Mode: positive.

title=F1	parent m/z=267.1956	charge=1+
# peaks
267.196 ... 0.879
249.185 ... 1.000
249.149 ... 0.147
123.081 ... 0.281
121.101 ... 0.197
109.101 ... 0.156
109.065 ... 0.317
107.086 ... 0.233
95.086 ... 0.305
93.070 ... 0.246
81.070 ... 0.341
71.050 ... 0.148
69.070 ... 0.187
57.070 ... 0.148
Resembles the [M+H-2H2O]+ spectrum of FA 18:2;O3 (m/z 293.2111); the precursor differs by -C2H2. That gives C16H27O3+. Treat the relationship as a lead only. Eluted at 4.5 min.
Assigned peaks: 57.070 = C4H9+ | 69.070 = C5H9+ (C11H18O3 lost) | 71.050 = C4H7O+ (C12H20O2 lost) | 81.070 = C6H9+ (C10H18O3 lost) | 93.070 = C7H9+ (C9H18O3 lost) | 95.086 = C7H11+ (C9H16O3 lost) | 107.086 = C8H11+ (C8H16O3 lost) | 109.065 = C7H9O+ (C9H18O2 lost) | 109.101 = C8H13+ (C8H14O3 lost) | 249.185 = C16H25O2+ (H2O lost) | 267.196 = C16H27O3+ (precursor)

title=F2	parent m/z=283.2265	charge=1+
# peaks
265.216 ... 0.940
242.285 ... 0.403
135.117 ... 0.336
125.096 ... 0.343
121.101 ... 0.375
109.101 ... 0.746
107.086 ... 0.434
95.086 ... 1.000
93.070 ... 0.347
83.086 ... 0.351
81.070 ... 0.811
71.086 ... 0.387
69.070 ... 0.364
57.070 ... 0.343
Composition C17H31O3+; not identified further. Estimated probability 0.98. Eluted at 4.6 min.
Assigned peaks: 57.070 = C4H9+ | 69.070 = C5H9+ | 71.086 = C5H11+ | 81.070 = C6H9+ | 83.086 = C6H11+ | 93.070 = C7H9+ (C10H22O3 lost) | 95.086 = C7H11+ (C10H20O3 lost) | 107.086 = C8H11+ (C9H20O3 lost) | 109.101 = C8H13+ (C9H18O3 lost) | 135.117 = C10H15+ (C7H16O3 lost) | 265.216 = C17H29O2+ (H2O lost)

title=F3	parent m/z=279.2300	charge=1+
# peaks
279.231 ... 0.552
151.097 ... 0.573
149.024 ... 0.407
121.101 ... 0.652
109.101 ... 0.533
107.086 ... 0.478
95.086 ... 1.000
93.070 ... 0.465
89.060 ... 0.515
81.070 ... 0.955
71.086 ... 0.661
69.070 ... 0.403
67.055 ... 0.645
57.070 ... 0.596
Composition C18H31O2+; not identified further. Likely class: Fatty Acyls. Estimated probability 1.00. Eluted at 4.7 min.
Assigned peaks: 57.070 = C4H9+ | 67.055 = C5H7+ | 69.070 = C5H9+ | 71.086 = C5H11+ | 81.070 = C6H9+ (C12H22O2 lost) | 93.070 = C7H9+ (C11H22O2 lost) | 95.086 = C7H11+ (C11H20O2 lost) | 107.086 = C8H11+ (C10H20O2 lost) | 109.101 = C8H13+ (C10H18O2 lost) | 279.231 = C18H31O2+ (precursor)

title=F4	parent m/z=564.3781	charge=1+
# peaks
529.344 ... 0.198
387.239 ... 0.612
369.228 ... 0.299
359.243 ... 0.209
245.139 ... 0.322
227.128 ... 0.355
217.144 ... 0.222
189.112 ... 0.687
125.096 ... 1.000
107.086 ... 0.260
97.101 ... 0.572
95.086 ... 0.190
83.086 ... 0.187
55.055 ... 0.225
Ion C28H54NO10+, likely [M+NH4]+ of C28H50O10; structure open. Estimated probability 0.94. Eluted at 4.7 min.
Assigned peaks: 55.055 = C4H7+ | 83.086 = C6H11+ | 95.086 = C7H11+ | 97.101 = C7H13+ | 107.086 = C8H11+ | 189.112 = C9H17O4+ | 217.144 = C11H21O4+ | 227.128 = C12H19O4+ | 245.139 = C12H21O5+ | 359.243 = C19H35O6+ | 387.239 = C20H35O7+ (C8H19NO3 lost)

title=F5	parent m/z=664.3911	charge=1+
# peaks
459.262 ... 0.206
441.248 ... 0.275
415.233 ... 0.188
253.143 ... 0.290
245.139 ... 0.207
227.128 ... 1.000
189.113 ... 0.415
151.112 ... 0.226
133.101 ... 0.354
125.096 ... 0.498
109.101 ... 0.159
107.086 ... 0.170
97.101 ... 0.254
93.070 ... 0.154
Ion C32H58NO13+, likely [M+NH4]+ of C32H54O13; structure open. Estimated probability 0.99. Eluted at 4.7 min.
Assigned peaks: 93.070 = C7H9+ | 97.101 = C7H13+ | 107.086 = C8H11+ | 109.101 = C8H13+ | 151.112 = C10H15O+ | 189.113 = C9H17O4+ | 227.128 = C12H19O4+ | 245.139 = C12H21O5+ | 253.143 = C14H21O4+ | 415.233 = C21H35O8+ | 441.248 = C23H37O8+ | 459.262 = C23H39O9+

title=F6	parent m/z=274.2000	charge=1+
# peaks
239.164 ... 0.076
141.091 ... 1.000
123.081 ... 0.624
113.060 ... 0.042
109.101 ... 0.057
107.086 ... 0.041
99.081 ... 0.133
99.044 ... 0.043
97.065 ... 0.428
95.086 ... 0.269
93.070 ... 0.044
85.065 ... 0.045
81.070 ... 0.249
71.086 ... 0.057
Ion C14H28NO4+, likely [M+NH4]+ of C14H24O4; structure open. Estimated probability 0.98. Eluted at 4.7 min.
Assigned peaks: 71.086 = C5H11+ | 81.070 = C6H9+ (C8H19NO4 lost) | 85.065 = C5H9O+ (C9H19NO3 lost) | 93.070 = C7H9+ (C7H19NO4 lost) | 95.086 = C7H11+ (C7H17NO4 lost) | 97.065 = C6H9O+ (C8H19NO3 lost) | 99.044 = C5H7O2+ (C9H21NO2 lost) | 99.081 = C6H11O+ (C8H17NO3 lost) | 107.086 = C8H11+ (C6H17NO4 lost) | 109.101 = C8H13+ (C6H15NO4 lost) | 113.060 = C6H9O2+ (C8H19NO2 lost) | 141.091 = C8H13O2+ (C6H15NO2 lost) | 239.164 = C14H23O3+ (H2O + NH3 lost)

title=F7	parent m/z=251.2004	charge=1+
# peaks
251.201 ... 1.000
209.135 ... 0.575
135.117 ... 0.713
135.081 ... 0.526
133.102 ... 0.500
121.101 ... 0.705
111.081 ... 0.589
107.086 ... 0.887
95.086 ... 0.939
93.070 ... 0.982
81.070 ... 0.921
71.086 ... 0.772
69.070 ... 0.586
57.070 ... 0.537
Composition C16H27O2+; not identified further. Estimated probability 1.00. Eluted at 4.7 min.
Assigned peaks: 57.070 = C4H9+ (C12H18O2 lost) | 69.070 = C5H9+ (C11H18O2 lost) | 71.086 = C5H11+ (C11H16O2 lost) | 81.070 = C6H9+ (C10H18O2 lost) | 93.070 = C7H9+ (C9H18O2 lost) | 95.086 = C7H11+ (C9H16O2 lost) | 107.086 = C8H11+ (C8H16O2 lost) | 111.081 = C7H11O+ (C9H16O lost) | 135.117 = C10H15+ (C6H12O2 lost) | 251.201 = C16H27O2+ (precursor)

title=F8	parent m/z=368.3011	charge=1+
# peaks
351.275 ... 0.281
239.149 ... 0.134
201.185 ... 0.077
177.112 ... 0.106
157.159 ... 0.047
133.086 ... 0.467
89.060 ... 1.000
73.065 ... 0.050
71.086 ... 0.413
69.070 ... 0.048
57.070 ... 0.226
Ion C18H42NO6+, likely [M+NH4]+ of C18H38O6; structure open. Likely class: Organooxygen compounds. Estimated probability 1.00. Eluted at 4.8 min.
Assigned peaks: 57.070 = C4H9+ | 69.070 = C5H9+ | 71.086 = C5H11+ | 73.065 = C4H9O+ | 89.060 = C4H9O2+ | 157.159 = C10H21O+ | 177.112 = C8H17O4+ (C10H25NO2 lost) | 201.185 = C12H25O2+ (C6H17NO4 lost) | 239.149 = C10H23O6+ (C8H19N lost) | 351.275 = C18H39O6+ (NH3 lost)
Possible structures for C18H38O6 [M+NH4]+ (probability): 29% 3,6,9,12,15-Pentaoxatricosan-1-ol, CCCCCCCCOCCOCCOCCOCCOCCO | 11% CCC(C)CCCCOCCOCCOCCOCCOCCO | 60% none of these

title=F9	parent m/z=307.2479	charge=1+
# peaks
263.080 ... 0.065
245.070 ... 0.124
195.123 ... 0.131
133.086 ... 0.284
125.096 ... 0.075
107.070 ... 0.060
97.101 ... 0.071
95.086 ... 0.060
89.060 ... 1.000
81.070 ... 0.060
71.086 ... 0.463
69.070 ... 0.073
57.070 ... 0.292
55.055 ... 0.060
Ion C16H35O5+, likely [M+H]+ of C16H34O5; structure open. Likely class: Organooxygen compounds. Estimated probability 0.99. Eluted at 4.8 min.
Assigned peaks: 55.055 = C4H7+ | 57.070 = C4H9+ | 69.070 = C5H9+ | 71.086 = C5H11+ | 81.070 = C6H9+ | 89.060 = C4H9O2+ | 95.086 = C7H11+ | 97.101 = C7H13+ | 107.070 = C4H11O3+ | 195.123 = C8H19O5+ (C8H16 lost)
Possible structures for C16H34O5 [M+H]+ (probability): 43% CCCCCCCCOCCOCCOCCOCCO | 3% 2-[2-[2-[2-(3-methylheptoxy)ethoxy]ethoxy]ethoxy]ethanol, CCCCC(C)CCOCCOCCOCCOCCO | 3% 2-[2-[2-[2-(2-methylheptoxy)ethoxy]ethoxy]ethoxy]ethanol, CCCCCC(C)COCCOCCOCCOCCO | 51% none of these

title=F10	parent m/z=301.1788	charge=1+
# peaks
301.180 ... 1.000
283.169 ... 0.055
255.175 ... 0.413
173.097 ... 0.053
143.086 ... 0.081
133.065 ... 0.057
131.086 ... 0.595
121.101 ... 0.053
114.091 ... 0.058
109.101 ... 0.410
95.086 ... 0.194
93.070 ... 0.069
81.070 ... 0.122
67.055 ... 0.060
Composition C19H25O3+; not identified further. Estimated probability 1.00. Eluted at 4.8 min.
Assigned peaks: 67.055 = C5H7+ | 81.070 = C6H9+ | 93.070 = C7H9+ | 95.086 = C7H11+ | 109.101 = C8H13+ (C11H12O3 lost) | 131.086 = C10H11+ (C9H14O3 lost) | 133.065 = C9H9O+ (C10H16O2 lost) | 143.086 = C11H11+ (C8H14O3 lost) | 173.097 = C12H13O+ (C7H12O2 lost) | 255.175 = C18H23O+ (CH2O2 lost) | 283.169 = C19H23O2+ (H2O lost) | 301.180 = C19H25O3+ (precursor)

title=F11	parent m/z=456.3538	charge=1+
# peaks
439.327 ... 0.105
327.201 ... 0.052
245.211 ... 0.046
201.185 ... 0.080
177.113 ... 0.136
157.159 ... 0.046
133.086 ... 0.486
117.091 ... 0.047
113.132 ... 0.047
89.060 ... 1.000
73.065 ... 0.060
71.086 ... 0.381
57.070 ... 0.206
Ion C22H50NO8+, likely [M+NH4]+ of C22H46O8; structure open. Likely class: Organooxygen compounds. Estimated probability 1.00. Eluted at 4.8 min.
Assigned peaks: 57.070 = C4H9+ | 71.086 = C5H11+ | 73.065 = C4H9O+ | 89.060 = C4H9O2+ | 113.132 = C8H17+ | 117.091 = C6H13O2+ | 157.159 = C10H21O+ | 177.113 = C8H17O4+ | 201.185 = C12H25O2+ | 245.211 = C14H29O3+ | 327.201 = C14H31O8+ (C8H19N lost) | 439.327 = C22H47O8+ (NH3 lost)
Possible structures for C22H46O8 [M+NH4]+ (probability): 37% CCCCCCCCOCCOCCOCCOCCOCCOCCOCCO | 6% CCCCC(CC)COCCOCCOCCOCCOCCOCCOCCO | 57% none of these

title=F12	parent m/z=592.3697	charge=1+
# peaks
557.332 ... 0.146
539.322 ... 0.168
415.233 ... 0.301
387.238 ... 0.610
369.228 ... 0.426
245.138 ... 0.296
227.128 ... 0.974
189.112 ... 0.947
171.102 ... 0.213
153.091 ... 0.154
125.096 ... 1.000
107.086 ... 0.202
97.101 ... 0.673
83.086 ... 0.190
Ion C29H54NO11+, likely [M+NH4]+ of C29H50O11; structure open. Estimated probability 1.00. Eluted at 4.8 min.
Assigned peaks: 83.086 = C6H11+ | 97.101 = C7H13+ | 107.086 = C8H11+ | 153.091 = C9H13O2+ | 171.102 = C9H15O3+ | 189.112 = C9H17O4+ | 227.128 = C12H19O4+ | 245.138 = C12H21O5+ | 369.228 = C20H33O6+ | 387.238 = C20H35O7+ | 415.233 = C21H35O8+ (C8H19NO3 lost) | 539.322 = C29H47O9+ (2 H2O + NH3 lost) | 557.332 = C29H49O10+ (H2O + NH3 lost)

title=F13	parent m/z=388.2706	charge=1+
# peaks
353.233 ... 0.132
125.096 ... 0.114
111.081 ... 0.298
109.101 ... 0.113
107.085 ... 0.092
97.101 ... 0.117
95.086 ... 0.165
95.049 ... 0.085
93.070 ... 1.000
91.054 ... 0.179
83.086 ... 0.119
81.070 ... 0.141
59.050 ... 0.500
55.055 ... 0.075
Ion C20H38NO6+, likely [M+NH4]+ of C20H34O6; structure open. Estimated probability 0.84. Eluted at 4.8 min.
Assigned peaks: 55.055 = C4H7+ | 59.050 = C3H7O+ | 81.070 = C6H9+ | 83.086 = C6H11+ | 91.054 = C7H7+ | 93.070 = C7H9+ | 95.049 = C6H7O+ | 95.086 = C7H11+ | 97.101 = C7H13+ | 107.085 = C8H11+ | 109.101 = C8H13+ | 111.081 = C7H11O+ | 353.233 = C20H33O5+ (H2O + NH3 lost)

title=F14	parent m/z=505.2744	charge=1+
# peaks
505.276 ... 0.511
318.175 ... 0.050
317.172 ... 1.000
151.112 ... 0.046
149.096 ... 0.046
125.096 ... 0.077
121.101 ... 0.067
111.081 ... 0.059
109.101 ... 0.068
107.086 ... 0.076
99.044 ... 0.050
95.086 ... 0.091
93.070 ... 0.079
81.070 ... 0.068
Ion C26H42NaO8+, likely [M+Na]+ of C26H42O8; structure open. Estimated probability 0.93. Eluted at 4.8 min.
Assigned peaks: 81.070 = C6H9+ | 93.070 = C7H9+ | 95.086 = C7H11+ | 99.044 = C5H7O2+ | 107.086 = C8H11+ | 109.101 = C8H13+ | 111.081 = C7H11O+ | 149.096 = C10H13O+ | 151.112 = C10H15O+ | 317.172 = C17H26NaO4+ (C9H16O4 lost) | 505.276 = C26H42NaO8+ (precursor)

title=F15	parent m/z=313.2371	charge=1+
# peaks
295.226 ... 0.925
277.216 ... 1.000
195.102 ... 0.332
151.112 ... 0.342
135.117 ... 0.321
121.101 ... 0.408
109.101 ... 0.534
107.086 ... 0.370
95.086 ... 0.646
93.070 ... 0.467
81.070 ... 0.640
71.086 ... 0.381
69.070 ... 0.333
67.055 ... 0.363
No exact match. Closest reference: FA 18:2;O3 ([M+H-H2O]+ 311.2217), shifted by +2.0157 (+H2). Ion formula C18H33O4+. The scaffold is a hypothesis. Eluted at 4.8 min.
Assigned peaks: 67.055 = C5H7+ | 69.070 = C5H9+ | 71.086 = C5H11+ | 81.070 = C6H9+ | 93.070 = C7H9+ | 95.086 = C7H11+ | 107.086 = C8H11+ | 109.101 = C8H13+ | 135.117 = C10H15+ (C8H18O4 lost) | 151.112 = C10H15O+ (C8H18O3 lost) | 277.216 = C18H29O2+ (2 H2O lost) | 295.226 = C18H31O3+ (H2O lost)

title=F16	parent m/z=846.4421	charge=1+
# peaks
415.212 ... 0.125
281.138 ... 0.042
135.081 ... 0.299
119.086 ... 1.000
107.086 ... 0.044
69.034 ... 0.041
No confident match or formula. Eluted at 4.9 min.

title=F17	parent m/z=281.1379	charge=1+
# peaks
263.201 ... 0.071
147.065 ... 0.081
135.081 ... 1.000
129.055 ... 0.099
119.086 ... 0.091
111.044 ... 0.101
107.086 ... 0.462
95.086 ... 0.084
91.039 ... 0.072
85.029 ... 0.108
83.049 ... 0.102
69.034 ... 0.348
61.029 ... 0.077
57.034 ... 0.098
Composition C15H21O5+; not identified further. Estimated probability 1.00. Eluted at 4.9 min.
Assigned peaks: 57.034 = C3H5O+ | 61.029 = C2H5O2+ | 69.034 = C4H5O+ | 83.049 = C5H7O+ (C10H14O4 lost) | 85.029 = C4H5O2+ (C11H16O3 lost) | 91.039 = C3H7O3+ (C12H14O2 lost) | 95.086 = C7H11+ (C8H10O5 lost) | 107.086 = C8H11+ (C7H10O5 lost) | 111.044 = C6H7O2+ (C9H14O3 lost) | 119.086 = C9H11+ (C6H10O5 lost) | 129.055 = C6H9O3+ (C9H12O2 lost) | 147.065 = C6H11O4+ (C9H10O lost)
Possible structures for C15H22O6 [M+H-H2O]+ (probability): 27% Cc1ccc(C2OC(CO)C(O)C(C(O)CO)O2)cc1C | 9% Cc1ccc(C2OCC(O)C(C(O)C(O)CO)O2)cc1C | 7% Cc1ccc(C2OCC(O)C(C(O)C(O)CO)O2)c(C)c1 | 57% none of these

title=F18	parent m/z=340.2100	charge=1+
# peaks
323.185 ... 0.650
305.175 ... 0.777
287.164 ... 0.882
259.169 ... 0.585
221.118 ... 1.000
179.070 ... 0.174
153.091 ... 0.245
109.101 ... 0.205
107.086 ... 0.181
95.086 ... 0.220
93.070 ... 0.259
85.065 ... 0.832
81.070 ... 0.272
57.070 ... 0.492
Ion C18H30NO5+, likely [M+NH4]+ of C18H26O5; structure open. Estimated probability 0.98. Eluted at 4.9 min.
Assigned peaks: 57.070 = C4H9+ | 81.070 = C6H9+ | 85.065 = C5H9O+ | 93.070 = C7H9+ | 95.086 = C7H11+ | 107.086 = C8H11+ | 109.101 = C8H13+ | 153.091 = C9H13O2+ (C9H17NO3 lost) | 179.070 = C10H11O3+ (C8H19NO2 lost) | 221.118 = C13H17O3+ (C5H13NO2 lost) | 259.169 = C17H23O2+ (CH7NO3 lost) | 287.164 = C18H23O3+ (2 H2O + NH3 lost) | 305.175 = C18H25O4+ (H2O + NH3 lost) | 323.185 = C18H27O5+ (NH3 lost)

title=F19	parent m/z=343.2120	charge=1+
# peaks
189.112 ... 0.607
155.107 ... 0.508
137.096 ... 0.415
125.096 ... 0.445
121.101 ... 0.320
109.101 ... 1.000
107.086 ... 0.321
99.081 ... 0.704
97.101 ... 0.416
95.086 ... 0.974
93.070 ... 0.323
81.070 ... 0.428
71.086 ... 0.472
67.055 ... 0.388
Composition C18H31O6+; not identified further. Estimated probability 0.96. Eluted at 4.9 min.
Assigned peaks: 67.055 = C5H7+ | 71.086 = C5H11+ | 81.070 = C6H9+ | 93.070 = C7H9+ | 95.086 = C7H11+ | 97.101 = C7H13+ | 99.081 = C6H11O+ | 107.086 = C8H11+ | 109.101 = C8H13+ | 137.096 = C9H13O+ | 155.107 = C9H15O2+ (C9H16O4 lost) | 189.112 = C9H17O4+ (C9H14O2 lost)

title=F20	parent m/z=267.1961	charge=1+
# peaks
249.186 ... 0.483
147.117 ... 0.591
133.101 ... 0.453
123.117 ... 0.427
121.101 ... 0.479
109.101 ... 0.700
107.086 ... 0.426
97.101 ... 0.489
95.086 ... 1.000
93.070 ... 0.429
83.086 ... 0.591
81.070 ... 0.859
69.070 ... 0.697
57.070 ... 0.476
Composition C16H27O3+; not identified further. Estimated probability 0.99. Eluted at 4.9 min.
Assigned peaks: 57.070 = C4H9+ | 69.070 = C5H9+ (C11H18O3 lost) | 81.070 = C6H9+ (C10H18O3 lost) | 83.086 = C6H11+ (C10H16O3 lost) | 93.070 = C7H9+ (C9H18O3 lost) | 95.086 = C7H11+ (C9H16O3 lost) | 97.101 = C7H13+ (C9H14O3 lost) | 107.086 = C8H11+ (C8H16O3 lost) | 109.101 = C8H13+ (C8H14O3 lost) | 123.117 = C9H15+ (C7H12O3 lost) | 147.117 = C11H15+ (C5H12O3 lost) | 249.186 = C16H25O2+ (H2O lost)

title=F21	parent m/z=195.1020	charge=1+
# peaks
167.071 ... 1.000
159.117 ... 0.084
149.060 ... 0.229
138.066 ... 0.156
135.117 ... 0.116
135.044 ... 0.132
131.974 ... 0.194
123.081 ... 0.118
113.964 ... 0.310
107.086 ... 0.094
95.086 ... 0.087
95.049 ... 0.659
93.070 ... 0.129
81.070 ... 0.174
Ion C11H15O3+, likely [M+H]+ of C11H14O3; structure open. Estimated probability 0.96. Eluted at 4.9 min.
Assigned peaks: 81.070 = C6H9+ (C5H6O3 lost) | 93.070 = C7H9+ (C4H6O3 lost) | 95.049 = C6H7O+ (C5H8O2 lost) | 95.086 = C7H11+ (C4H4O3 lost) | 107.086 = C8H11+ (C3H4O3 lost) | 135.044 = C8H7O2+ (C3H8O lost) | 149.060 = C9H9O2+ (C2H6O lost) | 167.071 = C9H11O3+ (C2H4 lost)

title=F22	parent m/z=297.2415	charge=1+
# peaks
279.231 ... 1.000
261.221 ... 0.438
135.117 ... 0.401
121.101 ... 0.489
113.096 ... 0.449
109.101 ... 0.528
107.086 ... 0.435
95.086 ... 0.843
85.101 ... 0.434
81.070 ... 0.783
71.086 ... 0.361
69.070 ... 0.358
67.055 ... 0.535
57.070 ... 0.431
Composition C18H33O3+; not identified further. Estimated probability 1.00. Eluted at 4.9 min.
Assigned peaks: 57.070 = C4H9+ | 67.055 = C5H7+ | 69.070 = C5H9+ | 71.086 = C5H11+ | 81.070 = C6H9+ | 85.101 = C6H13+ | 95.086 = C7H11+ | 107.086 = C8H11+ (C10H22O3 lost) | 109.101 = C8H13+ (C10H20O3 lost) | 113.096 = C7H13O+ (C11H20O2 lost) | 135.117 = C10H15+ (C8H18O3 lost) | 261.221 = C18H29O+ (2 H2O lost) | 279.231 = C18H31O2+ (H2O lost)

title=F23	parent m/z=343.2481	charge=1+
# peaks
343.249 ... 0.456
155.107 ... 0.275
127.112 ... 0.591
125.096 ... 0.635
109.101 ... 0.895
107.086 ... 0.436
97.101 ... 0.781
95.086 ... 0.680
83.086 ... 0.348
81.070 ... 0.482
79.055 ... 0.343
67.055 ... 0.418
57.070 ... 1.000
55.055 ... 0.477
Composition C19H35O5+; not identified further. Estimated probability 1.00. Eluted at 4.9 min.
Assigned peaks: 55.055 = C4H7+ | 57.070 = C4H9+ | 67.055 = C5H7+ | 79.055 = C6H7+ | 81.070 = C6H9+ | 83.086 = C6H11+ | 95.086 = C7H11+ | 97.101 = C7H13+ | 107.086 = C8H11+ | 109.101 = C8H13+ | 127.112 = C8H15O+ | 155.107 = C9H15O2+ (C10H20O3 lost) | 343.249 = C19H35O5+ (precursor)

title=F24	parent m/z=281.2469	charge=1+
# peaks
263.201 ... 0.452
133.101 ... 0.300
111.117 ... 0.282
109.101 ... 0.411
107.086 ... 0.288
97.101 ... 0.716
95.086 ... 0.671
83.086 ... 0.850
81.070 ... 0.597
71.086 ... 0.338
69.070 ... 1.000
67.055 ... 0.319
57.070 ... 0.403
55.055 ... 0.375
Composition C18H33O2+; not identified further. Likely class: Fatty Acyls. Estimated probability 1.00. Eluted at 4.9 min.
Assigned peaks: 55.055 = C4H7+ | 57.070 = C4H9+ | 67.055 = C5H7+ | 69.070 = C5H9+ | 71.086 = C5H11+ | 81.070 = C6H9+ | 83.086 = C6H11+ (C12H22O2 lost) | 95.086 = C7H11+ (C11H22O2 lost) | 97.101 = C7H13+ (C11H20O2 lost) | 107.086 = C8H11+ (C10H22O2 lost) | 109.101 = C8H13+ (C10H20O2 lost) | 111.117 = C8H15+ (C10H18O2 lost)

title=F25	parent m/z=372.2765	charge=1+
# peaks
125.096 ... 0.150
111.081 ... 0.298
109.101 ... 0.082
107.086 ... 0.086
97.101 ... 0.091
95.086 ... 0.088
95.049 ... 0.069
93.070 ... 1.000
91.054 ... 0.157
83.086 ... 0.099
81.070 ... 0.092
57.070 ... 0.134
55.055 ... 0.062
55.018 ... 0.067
Ion formula probably C20H38NO5+. Estimated probability 0.86. Eluted at 5.0 min.
Assigned peaks: 55.018 = C3H3O+ | 55.055 = C4H7+ | 57.070 = C4H9+ | 81.070 = C6H9+ | 83.086 = C6H11+ | 91.054 = C7H7+ | 93.070 = C7H9+ | 95.049 = C6H7O+ | 95.086 = C7H11+ | 97.101 = C7H13+ | 107.086 = C8H11+ | 109.101 = C8H13+ | 111.081 = C7H11O+

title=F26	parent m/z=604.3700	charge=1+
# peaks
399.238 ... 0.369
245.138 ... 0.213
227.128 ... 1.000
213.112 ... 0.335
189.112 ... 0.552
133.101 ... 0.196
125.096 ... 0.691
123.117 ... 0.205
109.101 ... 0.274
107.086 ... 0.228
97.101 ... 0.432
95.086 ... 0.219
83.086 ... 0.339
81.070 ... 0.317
Ion C30H54NO11+, likely [M+NH4]+ of C30H50O11; structure open. Likely class: Glycerolipids. Estimated probability 0.98. Eluted at 5.0 min.
Assigned peaks: 81.070 = C6H9+ | 83.086 = C6H11+ | 95.086 = C7H11+ | 97.101 = C7H13+ | 107.086 = C8H11+ | 109.101 = C8H13+ | 123.117 = C9H15+ | 189.112 = C9H17O4+ | 213.112 = C11H17O4+ | 227.128 = C12H19O4+ | 245.138 = C12H21O5+ | 399.238 = C21H35O7+

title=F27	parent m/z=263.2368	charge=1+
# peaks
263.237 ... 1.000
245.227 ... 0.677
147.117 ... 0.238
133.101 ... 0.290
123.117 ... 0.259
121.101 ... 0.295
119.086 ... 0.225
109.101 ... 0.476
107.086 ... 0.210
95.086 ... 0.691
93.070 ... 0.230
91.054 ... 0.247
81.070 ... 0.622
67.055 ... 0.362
Composition C18H31O+; not identified further. Likely class: Fatty Acyls. Estimated probability 1.00. Eluted at 5.0 min.
Assigned peaks: 67.055 = C5H7+ (C13H24O lost) | 81.070 = C6H9+ (C12H22O lost) | 91.054 = C7H7+ (C11H24O lost) | 93.070 = C7H9+ (C11H22O lost) | 95.086 = C7H11+ (C11H20O lost) | 107.086 = C8H11+ (C10H20O lost) | 109.101 = C8H13+ (C10H18O lost) | 119.086 = C9H11+ (C9H20O lost) | 123.117 = C9H15+ (C9H16O lost) | 147.117 = C11H15+ (C7H16O lost) | 245.227 = C18H29+ (H2O lost) | 263.237 = C18H31O+ (precursor)

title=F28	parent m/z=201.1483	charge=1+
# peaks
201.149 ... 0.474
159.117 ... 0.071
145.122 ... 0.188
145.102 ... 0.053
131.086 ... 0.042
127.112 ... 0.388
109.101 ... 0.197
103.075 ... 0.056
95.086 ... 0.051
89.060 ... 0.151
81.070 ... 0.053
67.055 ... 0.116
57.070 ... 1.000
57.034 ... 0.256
Composition C11H21O3+; not identified further. Estimated probability 1.00. Eluted at 5.0 min.
Assigned peaks: 57.034 = C3H5O+ (C8H16O2 lost) | 57.070 = C4H9+ (C7H12O3 lost) | 67.055 = C5H7+ (C6H14O3 lost) | 81.070 = C6H9+ (C5H12O3 lost) | 95.086 = C7H11+ (C4H10O3 lost) | 103.075 = C5H11O2+ (C6H10O lost) | 109.101 = C8H13+ (C3H8O3 lost) | 127.112 = C8H15O+ (C3H6O2 lost) | 131.086 = C10H11+ (CH10O3 lost) | 145.122 = C8H17O2+ (C3H4O lost) | 201.149 = C11H21O3+ (precursor)

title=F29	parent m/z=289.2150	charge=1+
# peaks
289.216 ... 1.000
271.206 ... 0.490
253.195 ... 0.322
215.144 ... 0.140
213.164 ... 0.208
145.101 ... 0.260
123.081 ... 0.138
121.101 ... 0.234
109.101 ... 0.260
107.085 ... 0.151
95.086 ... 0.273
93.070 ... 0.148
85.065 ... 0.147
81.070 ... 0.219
Ion C19H29O2+, likely [M+H]+ of C19H28O2; structure open. Likely class: Steroids and steroid derivatives. Estimated probability 0.87. Eluted at 5.0 min.
Assigned peaks: 81.070 = C6H9+ | 85.065 = C5H9O+ | 93.070 = C7H9+ (C12H20O2 lost) | 95.086 = C7H11+ (C12H18O2 lost) | 107.085 = C8H11+ (C11H18O2 lost) | 109.101 = C8H13+ (C11H16O2 lost) | 145.101 = C11H13+ (C8H16O2 lost) | 213.164 = C16H21+ (C3H8O2 lost) | 215.144 = C15H19O+ (C4H10O lost) | 253.195 = C19H25+ (2 H2O lost) | 271.206 = C19H27O+ (H2O lost) | 289.216 = C19H29O2+ (precursor)
Possible structures for C19H28O2 [M+H]+ (probability): 12% Dehydroepiandrosterone, CC12CCC3C(CC=C4CC(O)CCC43C)C1CCC2=O | 7% CC12CCC3C(CCC4=CCC(O)CC43C)C1CCC2=O | 81% none of these

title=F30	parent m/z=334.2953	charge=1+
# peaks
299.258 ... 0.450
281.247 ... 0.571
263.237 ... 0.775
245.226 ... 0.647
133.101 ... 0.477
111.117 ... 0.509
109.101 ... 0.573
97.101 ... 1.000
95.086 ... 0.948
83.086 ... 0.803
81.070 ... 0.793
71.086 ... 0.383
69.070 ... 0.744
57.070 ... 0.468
Level 3: C18H36O4 | [M+NH4]+ | 9,10-Dihydroxystearic acid or isomer | C(CCCCC)CCC(O)C(O)CCCCCCCC(=O)O Lipid shorthand: FA 18:0;O2. Branching and double-bond position are not determined by this spectrum. Class: Lipids and lipid-like molecules > Fatty Acyls. Eluted at 5.0 min.
Assigned peaks: 57.070 = C4H9+ | 69.070 = C5H9+ | 71.086 = C5H11+ | 81.070 = C6H9+ | 83.086 = C6H11+ | 95.086 = C7H11+ | 97.101 = C7H13+ | 109.101 = C8H13+ | 245.226 = C18H29+ (H11NO4 lost) | 263.237 = C18H31O+ (H9NO3 lost) | 281.247 = C18H33O2+ (2 H2O + NH3 lost) | 299.258 = C18H35O3+ (H2O + NH3 lost)

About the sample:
Sample origin: Homo sapiens
MS platform: Q Exactive
Material: arm skin
Method: C18 positive ESI, Q Exactive
Extract: ethanol-water (9:1)
Clinical group: healthy
Title: Amerindians UrbanizationGradient
